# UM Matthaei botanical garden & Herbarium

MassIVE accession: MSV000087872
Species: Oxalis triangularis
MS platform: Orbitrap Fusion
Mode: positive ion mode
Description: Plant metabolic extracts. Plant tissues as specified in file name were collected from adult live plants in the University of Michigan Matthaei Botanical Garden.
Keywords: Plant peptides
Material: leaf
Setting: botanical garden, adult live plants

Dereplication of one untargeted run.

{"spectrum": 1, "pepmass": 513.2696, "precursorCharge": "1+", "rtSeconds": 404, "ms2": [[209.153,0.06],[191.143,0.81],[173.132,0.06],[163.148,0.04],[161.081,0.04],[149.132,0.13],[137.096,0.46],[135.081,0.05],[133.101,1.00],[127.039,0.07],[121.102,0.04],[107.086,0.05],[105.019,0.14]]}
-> Composition C26H41O10+; not identified further. Confidence 0.98.
Peak formulas, by exact mass: 105.019 C3H5O4+ | 107.086 C8H11+ | 121.102 C9H13+ | 127.039 C6H7O3+ | 133.101 C10H13+ | 135.081 C9H11O+ | 137.096 C9H13O+ | 149.132 C11H17+ | 173.132 C13H17+ | 191.143 C13H19O+ | 209.153 C13H21O2+

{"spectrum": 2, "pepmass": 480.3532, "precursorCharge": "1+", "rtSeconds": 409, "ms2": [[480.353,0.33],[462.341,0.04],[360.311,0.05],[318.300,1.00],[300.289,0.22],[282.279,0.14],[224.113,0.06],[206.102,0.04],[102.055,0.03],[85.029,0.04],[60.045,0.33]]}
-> Composition C24H50NO8+; not identified further. Confidence 1.00.
Peak formulas, by exact mass: 60.045 C2H6NO+ | 85.029 C4H5O2+ | 206.102 C8H16NO5+ | 224.113 C8H18NO6+ | 282.279 C18H36NO+ | 300.289 C18H38NO2+ | 318.300 C18H40NO3+ | 360.311 C20H42NO4+ | 480.353 C24H50NO8+ precursor

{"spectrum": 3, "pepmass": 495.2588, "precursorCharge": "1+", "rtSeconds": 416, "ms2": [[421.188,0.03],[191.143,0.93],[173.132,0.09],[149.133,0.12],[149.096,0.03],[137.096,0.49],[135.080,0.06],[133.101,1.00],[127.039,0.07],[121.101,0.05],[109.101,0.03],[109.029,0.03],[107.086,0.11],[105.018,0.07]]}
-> Composition C26H39O9+; not identified further. Another ion of the same compound would help confirm this. Confidence 0.96.
Peak formulas, by exact mass: 105.018 C3H5O4+ | 107.086 C8H11+ | 121.101 C9H13+ | 127.039 C6H7O3+ | 133.101 C10H13+ | 135.080 C9H11O+ | 137.096 C9H13O+ | 149.133 C11H17+ | 173.132 C13H17+ | 191.143 C13H19O+

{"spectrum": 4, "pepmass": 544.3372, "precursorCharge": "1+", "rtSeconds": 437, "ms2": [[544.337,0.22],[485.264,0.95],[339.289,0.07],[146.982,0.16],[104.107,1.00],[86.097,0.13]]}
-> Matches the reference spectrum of LPC 18:1: C26H52NO7P, ion [M+Na]+.
Peak formulas, by exact mass: 86.097 C5H12N+ | 104.107 C5H14NO+ | 146.982 C2H5NaO4P+ | 485.264 C23H43NaO7P+ (loss of C3H9N) | 544.337 C26H52NNaO7P+ precursor
